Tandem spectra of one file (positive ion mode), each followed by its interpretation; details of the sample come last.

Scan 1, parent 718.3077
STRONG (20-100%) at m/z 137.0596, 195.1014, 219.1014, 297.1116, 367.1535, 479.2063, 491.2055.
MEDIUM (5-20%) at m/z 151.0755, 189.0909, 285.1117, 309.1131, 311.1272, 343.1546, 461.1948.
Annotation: C36H48NO14+; most likely C36H44O14 as [M+NH4]+. No structure assigned. Retention time: 295 s.
Fragment ions: 137.0596 = C8H9O2+; 151.0755 = C9H11O2+; 189.0909 = C12H13O2+; 195.1014 = C11H15O3+; 219.1014 = C13H15O3+; 285.1117 = C17H17O4+; 297.1116 = C18H17O4+; 311.1272 = C19H19O4+; 343.1546 = C20H23O5+; 367.1535 = C22H23O5+; 461.1948 = C28H29O6+; 479.2063 = C28H31O7+; 491.2055 = C29H31O7+

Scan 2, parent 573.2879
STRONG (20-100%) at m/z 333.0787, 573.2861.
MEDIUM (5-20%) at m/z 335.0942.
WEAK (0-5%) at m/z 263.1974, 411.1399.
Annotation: C26H46NaO12+; most likely C26H46O12 as [M+Na]+. No structure assigned. Retention time: 280 s.
Fragment ions: 263.1974 = C15H28NaO2+; 333.0787 = C11H18NaO10+; 335.0942 = C11H20NaO10+; 573.2861 = precursor

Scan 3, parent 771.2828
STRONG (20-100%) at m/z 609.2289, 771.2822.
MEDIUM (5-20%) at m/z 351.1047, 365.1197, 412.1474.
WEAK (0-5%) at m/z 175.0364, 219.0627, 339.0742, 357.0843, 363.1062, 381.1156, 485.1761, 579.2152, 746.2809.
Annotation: C37H48NaO16+; most likely C37H48O16 as [M+Na]+. No structure assigned. Retention time: 283 s.
Fragment ions: 175.0364 = C8H8NaO3+; 219.0627 = C10H12NaO4+; 351.1047 = C15H20NaO8+; 363.1062 = C18H19O8+; 365.1197 = C16H22NaO8+; 381.1156 = C16H22NaO9+; 412.1474 = C21H25NaO7+•; 485.1761 = C24H30NaO9+; 609.2289 = C31H38NaO11+; 771.2822 = precursor
Chance of each structure for C37H48O16 [M+Na]+: COc1cc(C(O)C(CO)Oc2c(OC)cc(C3Oc4c(OC)cc(CCCO)cc4C3CO)cc2OC)ccc1OC1OC(CO)C(O)C(O)C1O (in silico) 0.13; COc1cc(CC2COC(c3cc(OC)c(OC(CO)C(O)c4ccc(OC5OC(CO)C(O)C(O)C5O)c(OC)c4)c(OC)c3)C2CO)ccc1O (in silico) 0.07; not listed 0.80

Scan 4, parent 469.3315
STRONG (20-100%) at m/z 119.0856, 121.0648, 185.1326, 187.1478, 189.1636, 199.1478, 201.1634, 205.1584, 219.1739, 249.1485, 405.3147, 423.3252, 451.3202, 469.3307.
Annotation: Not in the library, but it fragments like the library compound (C=C(C)C1CCC2(C(=O)O)CCC3(C)C(CCC4C5(C)CCC(=O)C(C)(C)C5C(O)CC43C)C12) offset by -2.0157 = -H2. Formula C30H44O4, [M+H]+. The scaffold is a hypothesis. Retention time: 303 s.
Fragment ions: 119.0856 = C9H11+; 185.1326 = C14H17+; 187.1478 = C14H19+; 189.1636 = C14H21+; 199.1478 = C15H19+; 201.1634 = C15H21+; 205.1584 = C14H21O+; 219.1739 = C15H23O+; 405.3147 = C29H41O+ loss of CH2O2 + H2O; 451.3202 = C30H43O3+ loss of H2O; 469.3307 = precursor

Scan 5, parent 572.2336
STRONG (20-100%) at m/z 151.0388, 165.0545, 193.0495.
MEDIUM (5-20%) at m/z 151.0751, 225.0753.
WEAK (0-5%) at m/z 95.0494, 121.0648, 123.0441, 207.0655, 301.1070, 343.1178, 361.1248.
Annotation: C26H38NO13+; most likely C26H34O13 as [M+NH4]+. No structure assigned. Retention time: 318 s.
Fragment ions: 151.0388 = C8H7O3+; 151.0751 = C9H11O2+; 165.0545 = C9H9O3+; 193.0495 = C10H9O4+; 225.0753 = C11H13O5+
Chance of each structure for C26H34O13 [M+NH4]+: CC=C1C(OC2OC(CO)C(O)C(O)C2O)OC=C(C(=O)OC)C1CC(=O)OCCc1ccc(O)c(OC)c1 0.11; CC=C1C(OC2OC(CO)C(O)C(O)C2O)OC=C(C(=O)OC)C1CC(=O)OCCCc1ccc(O)c(O)c1 (in silico) 0.08; 4''-Methyloleuropein, CC=C1C(OC2OC(CO)C(O)C(O)C2O)OC=C(C(=O)OC)C1CC(=O)OCCc1ccc(OC)c(O)c1 0.04; CC=C1C(OC2OC(CO)C(O)C(O)C2O)OC=C(C(=O)OCCCc2ccc(O)c(O)c2)C1CC(=O)OC (in silico) 0.03; not listed 0.74

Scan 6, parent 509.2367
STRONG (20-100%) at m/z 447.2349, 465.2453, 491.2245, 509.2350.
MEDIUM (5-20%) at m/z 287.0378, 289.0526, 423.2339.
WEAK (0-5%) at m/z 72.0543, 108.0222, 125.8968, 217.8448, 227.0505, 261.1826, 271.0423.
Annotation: C24H38NaO10+; most likely C24H38O10 as [M+Na]+. No structure assigned. Retention time: 367 s.
Fragment ions: 261.1826 = C15H26NaO2+; 271.0423 = C9H12NaO8+; 287.0378 = C9H12NaO9+; 289.0526 = C9H14NaO9+; 423.2339 = C21H36NaO7+ loss of C3H2O3; 447.2349 = C23H36NaO7+ loss of CH2O3; 465.2453 = C23H38NaO8+ loss of CO2; 491.2245 = C24H36NaO9+ loss of H2O; 509.2350 = precursor

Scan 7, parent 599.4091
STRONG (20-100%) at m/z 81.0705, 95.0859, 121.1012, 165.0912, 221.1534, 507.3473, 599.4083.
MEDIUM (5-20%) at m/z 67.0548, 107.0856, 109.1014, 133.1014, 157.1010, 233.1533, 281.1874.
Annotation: The ion is C40H55O4+. Retention time: 441 s.
Fragment ions: 67.0548 = C5H7+; 81.0705 = C6H9+; 95.0859 = C7H11+; 107.0856 = C8H11+; 109.1014 = C8H13+; 121.1012 = C9H13+; 133.1014 = C10H13+; 157.1010 = C12H13+; 165.0912 = C10H13O2+; 221.1534 = C14H21O2+; 233.1533 = C15H21O2+; 507.3473 = C33H47O4+ loss of C7H8; 599.4083 = precursor

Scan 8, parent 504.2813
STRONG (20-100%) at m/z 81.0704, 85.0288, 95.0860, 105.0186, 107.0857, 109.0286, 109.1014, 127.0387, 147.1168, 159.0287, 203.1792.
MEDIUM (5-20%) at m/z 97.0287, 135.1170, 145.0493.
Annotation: C24H42NO10+; most likely C24H38O10 as [M+NH4]+. No structure assigned. Retention time: 366 s.
Fragment ions: 81.0704 = C6H9+; 85.0288 = C4H5O2+; 95.0860 = C7H11+; 97.0287 = C5H5O2+; 105.0186 = C3H5O4+; 107.0857 = C8H11+; 109.0286 = C6H5O2+; 109.1014 = C8H13+; 127.0387 = C6H7O3+; 135.1170 = C10H15+; 145.0493 = C6H9O4+; 147.1168 = C11H15+; 159.0287 = C6H7O5+; 203.1792 = C15H23+

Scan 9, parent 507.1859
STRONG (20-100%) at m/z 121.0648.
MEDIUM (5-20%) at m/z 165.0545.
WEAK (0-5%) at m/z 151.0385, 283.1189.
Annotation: The ion is C25H31O11+. Retention time: 324 s.
Fragment ions: 121.0648 = C8H9O+; 165.0545 = C9H9O3+

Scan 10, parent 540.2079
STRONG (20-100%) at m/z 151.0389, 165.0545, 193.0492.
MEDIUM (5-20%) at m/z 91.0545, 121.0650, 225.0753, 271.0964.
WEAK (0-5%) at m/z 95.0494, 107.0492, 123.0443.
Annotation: The ion is C25H34NO12+. Retention time: 329 s.
Fragment ions: 91.0545 = C7H7+; 107.0492 = C7H7O+; 121.0650 = C8H9O+; 151.0389 = C8H7O3+; 165.0545 = C9H9O3+; 193.0492 = C10H9O4+; 225.0753 = C11H13O5+; 271.0964 = C16H15O4+

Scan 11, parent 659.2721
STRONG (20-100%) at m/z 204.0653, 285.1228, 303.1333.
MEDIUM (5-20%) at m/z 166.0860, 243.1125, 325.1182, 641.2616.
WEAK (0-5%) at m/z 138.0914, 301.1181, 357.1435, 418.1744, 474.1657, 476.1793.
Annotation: C35H39N4O9+; most likely C35H38N4O9 as [M+H]+. No structure assigned. Retention time: 352 s.
Fragment ions: 166.0860 = C9H12NO2+; 204.0653 = C11H10NO3+; 243.1125 = C14H15N2O2+; 285.1228 = C16H17N2O3+; 301.1181 = C16H17N2O4+; 303.1333 = C16H19N2O4+; 325.1182 = C18H17N2O4+; 641.2616 = C35H37N4O8+ loss of H2O
Chance of each structure for C35H38N4O9 [M+H]+: COC(=O)C1C(=O)c2c([nH]c(Cc3[nH]c(C=O)c(C)c3CCO)c2C)C1c1[nH]c(C=C2NC(=O)C(C3CO3)=C2C)c(C)c1CCC(=O)O (in silico) 0.20; not listed 0.80

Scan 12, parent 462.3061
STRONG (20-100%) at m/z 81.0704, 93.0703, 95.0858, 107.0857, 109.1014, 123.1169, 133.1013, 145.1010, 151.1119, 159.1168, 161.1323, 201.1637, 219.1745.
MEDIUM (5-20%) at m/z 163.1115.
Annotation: C23H44NO8+; most likely C23H40O8 as [M+NH4]+. No structure assigned. Retention time: 286 s.
Fragment ions: 81.0704 = C6H9+; 93.0703 = C7H9+; 95.0858 = C7H11+; 107.0857 = C8H11+; 109.1014 = C8H13+; 123.1169 = C9H15+; 133.1013 = C10H13+; 145.1010 = C11H13+; 151.1119 = C10H15O+; 159.1168 = C12H15+; 161.1323 = C12H17+; 163.1115 = C11H15O+; 201.1637 = C15H21+; 219.1745 = C15H23O+

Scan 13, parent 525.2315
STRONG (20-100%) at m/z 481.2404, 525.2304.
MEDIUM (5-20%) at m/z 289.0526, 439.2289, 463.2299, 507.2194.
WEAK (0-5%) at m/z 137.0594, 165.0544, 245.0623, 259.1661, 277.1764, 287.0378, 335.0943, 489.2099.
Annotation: C24H38NaO11+; most likely C24H38O11 as [M+Na]+. No structure assigned. Retention time: 303 s.
Fragment ions: 137.0594 = C8H9O2+; 165.0544 = C9H9O3+; 245.0623 = C8H14NaO7+; 259.1661 = C15H24NaO2+; 277.1764 = C15H26NaO3+; 287.0378 = C9H12NaO9+; 289.0526 = C9H14NaO9+; 335.0943 = C11H20NaO10+; 439.2289 = C21H36NaO8+ loss of C3H2O3; 463.2299 = C23H36NaO8+ loss of CH2O3; 481.2404 = C23H38NaO9+ loss of CO2; 507.2194 = C24H36NaO10+ loss of H2O; 525.2304 = precursor

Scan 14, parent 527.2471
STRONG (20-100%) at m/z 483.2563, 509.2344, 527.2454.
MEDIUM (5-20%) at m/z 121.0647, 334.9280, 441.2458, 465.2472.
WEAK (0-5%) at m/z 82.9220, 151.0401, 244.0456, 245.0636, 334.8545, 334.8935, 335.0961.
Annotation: The ion is C24H40NaO11+. Retention time: 328 s.
Fragment ions: 121.0647 = C8H9O+; 245.0636 = C8H14NaO7+; 335.0961 = C13H19O10+; 441.2458 = C21H38NaO8+ loss of C3H2O3; 483.2563 = C23H40NaO9+ loss of CO2; 509.2344 = C24H38NaO10+ loss of H2O; 527.2454 = precursor

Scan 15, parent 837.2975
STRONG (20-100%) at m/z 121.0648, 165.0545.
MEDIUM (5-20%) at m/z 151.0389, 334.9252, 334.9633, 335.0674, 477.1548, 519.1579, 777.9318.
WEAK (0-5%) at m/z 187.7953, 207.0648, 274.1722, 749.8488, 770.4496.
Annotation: No confident match or formula. Retention time: 358 s.

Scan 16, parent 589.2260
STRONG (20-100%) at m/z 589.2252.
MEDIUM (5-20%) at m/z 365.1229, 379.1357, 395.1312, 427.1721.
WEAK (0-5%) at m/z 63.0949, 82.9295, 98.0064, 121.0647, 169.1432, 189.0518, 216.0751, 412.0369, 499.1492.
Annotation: C28H38NaO12+; most likely C28H38O12 as [M+Na]+. No structure assigned. Retention time: 357 s.
Fragment ions: 121.0647 = C8H9O+; 189.0518 = C9H10NaO3+; 216.0751 = C11H13NaO3+•; 365.1229 = C18H21O8+; 379.1357 = C17H24NaO8+; 395.1312 = C17H24NaO9+; 427.1721 = C22H28NaO7+; 589.2252 = precursor

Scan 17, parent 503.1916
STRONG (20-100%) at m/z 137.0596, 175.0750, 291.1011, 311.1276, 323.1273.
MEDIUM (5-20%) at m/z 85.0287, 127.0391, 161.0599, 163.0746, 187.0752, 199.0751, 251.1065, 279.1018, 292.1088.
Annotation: The ion is C26H31O10+. Retention time: 401 s.
Fragment ions: 85.0287 = C4H5O2+; 127.0391 = C6H7O3+; 137.0596 = C8H9O2+; 161.0599 = C10H9O2+; 163.0746 = C10H11O2+; 175.0750 = C11H11O2+; 187.0752 = C12H11O2+; 199.0751 = C13H11O2+; 251.1065 = C17H15O2+; 279.1018 = C18H15O3+; 291.1011 = C19H15O3+; 311.1276 = C19H19O4+; 323.1273 = C20H19O4+

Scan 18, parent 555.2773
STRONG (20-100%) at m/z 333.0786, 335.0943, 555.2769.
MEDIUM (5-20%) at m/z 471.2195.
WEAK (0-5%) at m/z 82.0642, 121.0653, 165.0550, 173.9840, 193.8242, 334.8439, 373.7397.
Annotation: C26H44NaO11+; most likely C26H44O11 as [M+Na]+. No structure assigned. Retention time: 323 s.
Fragment ions: 121.0653 = C8H9O+; 333.0786 = C11H18NaO10+; 335.0943 = C11H20NaO10+; 471.2195 = C21H36NaO10+ loss of C5H8O; 555.2769 = precursor

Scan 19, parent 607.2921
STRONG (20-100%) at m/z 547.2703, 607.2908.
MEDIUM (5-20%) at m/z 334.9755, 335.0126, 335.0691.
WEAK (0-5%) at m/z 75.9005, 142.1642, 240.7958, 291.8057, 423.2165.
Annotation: Unassigned. Retention time: 414 s.

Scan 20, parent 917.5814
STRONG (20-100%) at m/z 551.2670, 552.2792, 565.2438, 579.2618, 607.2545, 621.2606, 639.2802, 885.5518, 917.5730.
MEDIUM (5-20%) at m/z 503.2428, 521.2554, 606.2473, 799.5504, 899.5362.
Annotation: Unassigned. Retention time: 468 s.

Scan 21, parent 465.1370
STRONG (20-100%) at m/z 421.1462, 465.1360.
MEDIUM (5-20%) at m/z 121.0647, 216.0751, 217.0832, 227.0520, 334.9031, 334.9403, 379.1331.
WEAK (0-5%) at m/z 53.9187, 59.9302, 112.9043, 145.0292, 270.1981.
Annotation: C20H26NaO11+; most likely C20H26O11 as [M+Na]+. No structure assigned. Retention time: 330 s.
Fragment ions: 121.0647 = C8H9O+; 145.0292 = C9H5O2+; 216.0751 = C11H13NaO3+•; 217.0832 = C11H14NaO3+; 227.0520 = C8H12NaO6+; 421.1462 = C19H26NaO9+ loss of CO2; 465.1360 = precursor
Chance of each structure for C20H26O11 [M+Na]+: CC=Cc1cc(OC)c(OC2OC(COC(=O)CC(=O)O)C(O)C(O)C2O)c(OC)c1 (in silico) 0.18; not listed 0.82

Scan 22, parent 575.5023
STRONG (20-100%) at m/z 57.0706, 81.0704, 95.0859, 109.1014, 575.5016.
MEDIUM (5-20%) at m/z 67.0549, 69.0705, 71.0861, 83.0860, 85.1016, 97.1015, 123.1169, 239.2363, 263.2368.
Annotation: C37H67O4+; most likely C37H68O5 as [M+H-H2O]+. No structure assigned. Likely class: Glycerolipids. Retention time: 448 s.
Fragment ions: 57.0706 = C4H9+; 67.0549 = C5H7+; 69.0705 = C5H9+; 71.0861 = C5H11+; 81.0704 = C6H9+; 83.0860 = C6H11+; 85.1016 = C6H13+; 95.0859 = C7H11+; 97.1015 = C7H13+; 109.1014 = C8H13+; 123.1169 = C9H15+; 239.2363 = C16H31O+; 263.2368 = C18H31O+; 575.5016 = precursor

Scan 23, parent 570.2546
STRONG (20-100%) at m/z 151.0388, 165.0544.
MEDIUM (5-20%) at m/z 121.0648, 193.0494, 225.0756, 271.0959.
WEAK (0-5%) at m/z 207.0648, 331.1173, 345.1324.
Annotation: C27H40NO12+; most likely C27H36O12 as [M+NH4]+. No structure assigned. Retention time: 308 s.
Fragment ions: 121.0648 = C8H9O+; 151.0388 = C8H7O3+; 165.0544 = C9H9O3+; 193.0494 = C10H9O4+; 225.0756 = C11H13O5+; 271.0959 = C16H15O4+
Chance of each structure for C27H36O12 [M+NH4]+: CC=C1C(OC2CC(CO)C(O)C(O)C2O)OC=C(C(=O)OC)C1CC(=O)OCC(OC)c1ccc(O)cc1 (in silico) 0.09; CC=C1C(OC2CC(CO)C(O)C(O)C2O)OC=C(C(=O)OC)C1CC(=O)OCCc1ccc(OC)c(O)c1 (in silico) 0.04; not listed 0.87

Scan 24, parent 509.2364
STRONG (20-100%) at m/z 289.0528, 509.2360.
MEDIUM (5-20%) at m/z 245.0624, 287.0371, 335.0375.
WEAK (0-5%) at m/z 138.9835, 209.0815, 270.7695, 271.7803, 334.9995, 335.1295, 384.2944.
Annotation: C24H38NaO10+; most likely C24H38O10 as [M+Na]+. No structure assigned. Retention time: 397 s.
Fragment ions: 245.0624 = C8H14NaO7+; 287.0371 = C9H12NaO9+; 289.0528 = C9H14NaO9+; 509.2360 = precursor

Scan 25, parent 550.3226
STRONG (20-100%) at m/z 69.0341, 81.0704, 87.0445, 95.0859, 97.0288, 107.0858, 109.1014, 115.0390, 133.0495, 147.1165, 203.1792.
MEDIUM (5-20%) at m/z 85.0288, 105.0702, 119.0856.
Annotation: C26H48NO11+; most likely C26H44O11 as [M+NH4]+. No structure assigned. Retention time: 334 s.
Fragment ions: 69.0341 = C4H5O+; 81.0704 = C6H9+; 85.0288 = C4H5O2+; 87.0445 = C4H7O2+; 95.0859 = C7H11+; 97.0288 = C5H5O2+; 105.0702 = C8H9+; 107.0858 = C8H11+; 109.1014 = C8H13+; 115.0390 = C5H7O3+; 119.0856 = C9H11+; 133.0495 = C5H9O4+; 147.1165 = C11H15+; 203.1792 = C15H23+

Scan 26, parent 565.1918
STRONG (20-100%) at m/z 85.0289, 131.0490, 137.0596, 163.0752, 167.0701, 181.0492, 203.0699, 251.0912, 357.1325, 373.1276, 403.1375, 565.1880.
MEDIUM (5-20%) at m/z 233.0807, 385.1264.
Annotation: The ion is C27H33O13+. Retention time: 285 s.
Fragment ions: 85.0289 = C4H5O2+; 131.0490 = C9H7O+; 137.0596 = C8H9O2+; 163.0752 = C10H11O2+; 167.0701 = C9H11O3+; 181.0492 = C9H9O4+; 203.0699 = C12H11O3+; 233.0807 = C13H13O4+; 251.0912 = C13H15O5+; 357.1325 = C20H21O6+; 373.1276 = C20H21O7+; 385.1264 = C21H21O7+; 403.1375 = C21H23O8+; 565.1880 = precursor

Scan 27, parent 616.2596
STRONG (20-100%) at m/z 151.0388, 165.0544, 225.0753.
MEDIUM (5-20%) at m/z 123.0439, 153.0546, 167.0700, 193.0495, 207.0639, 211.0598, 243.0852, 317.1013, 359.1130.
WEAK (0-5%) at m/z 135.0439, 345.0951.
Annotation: C28H42NO14+; most likely C28H38O14 as [M+NH4]+. No structure assigned. Retention time: 299 s.
Fragment ions: 123.0439 = C7H7O2+; 151.0388 = C8H7O3+; 153.0546 = C8H9O3+; 165.0544 = C9H9O3+; 167.0700 = C9H11O3+; 193.0495 = C10H9O4+; 211.0598 = C10H11O5+; 225.0753 = C11H13O5+; 243.0852 = C11H15O6+; 317.1013 = C17H17O6+

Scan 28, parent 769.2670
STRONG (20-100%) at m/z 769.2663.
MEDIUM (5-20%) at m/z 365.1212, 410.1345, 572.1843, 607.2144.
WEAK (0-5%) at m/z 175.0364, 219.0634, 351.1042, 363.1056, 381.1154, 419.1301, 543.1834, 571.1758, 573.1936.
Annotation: C37H46NaO16+; most likely C37H46O16 as [M+Na]+. No structure assigned. Retention time: 299 s.
Fragment ions: 175.0364 = C8H8NaO3+; 219.0634 = C10H12NaO4+; 351.1042 = C15H20NaO8+; 363.1056 = C16H20NaO8+; 365.1212 = C16H22NaO8+; 381.1154 = C16H22NaO9+; 419.1301 = C19H24NaO9+; 543.1834 = C26H32NaO11+; 572.1843 = C27H33NaO12+•; 573.1936 = C27H34NaO12+; 607.2144 = C31H36NaO11+; 769.2663 = precursor

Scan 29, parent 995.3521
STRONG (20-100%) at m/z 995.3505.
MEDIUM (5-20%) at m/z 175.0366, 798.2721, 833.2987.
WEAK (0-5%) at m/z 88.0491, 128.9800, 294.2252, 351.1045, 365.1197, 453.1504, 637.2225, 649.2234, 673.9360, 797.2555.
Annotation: C48H60NaO21+; most likely C48H60O21 as [M+Na]+. No structure assigned. Retention time: 306 s.
Fragment ions: 128.9800 = C2H2NaO5+; 175.0366 = C8H8NaO3+; 351.1045 = C15H20NaO8+; 365.1197 = C16H22NaO8+; 453.1504 = C23H26NaO8+; 649.2234 = C33H38NaO12+; 833.2987 = C42H50NaO16+; 995.3505 = precursor
Chance of each structure for C48H60O21 [M+Na]+: COc1cc(C(O)C(CO)Oc2c(OC)cc(C3OCC4C(c5cc(OC)c(OC(CO)C(O)c6ccc(OC7OC(CO)C(O)C(O)C7O)c(OC)c6)c(OC)c5)OCC34)cc2OC)ccc1O (in silico) 0.08; COc1cc(C(O)C(CO)Oc2c(OC)cc(C3CC4OC(c5cc(OC)c(OC(CO)C(O)c6ccc(OC7OC(CO)C(O)C(O)C7O)c(OC)c6)c(OC)c5)CC4O3)cc2OC)ccc1O (in silico) 0.06; not listed 0.86

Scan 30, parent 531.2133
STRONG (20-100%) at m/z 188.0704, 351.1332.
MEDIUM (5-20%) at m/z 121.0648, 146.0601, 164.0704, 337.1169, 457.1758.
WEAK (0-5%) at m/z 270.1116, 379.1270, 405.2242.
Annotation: No confident match or formula. Retention time: 396 s.

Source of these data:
Organism: Fraxinus pennsylvanica
MS platform: Orbitrap Fusion
This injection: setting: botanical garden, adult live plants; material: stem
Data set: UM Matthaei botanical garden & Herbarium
Keywords: Plant peptides
Repository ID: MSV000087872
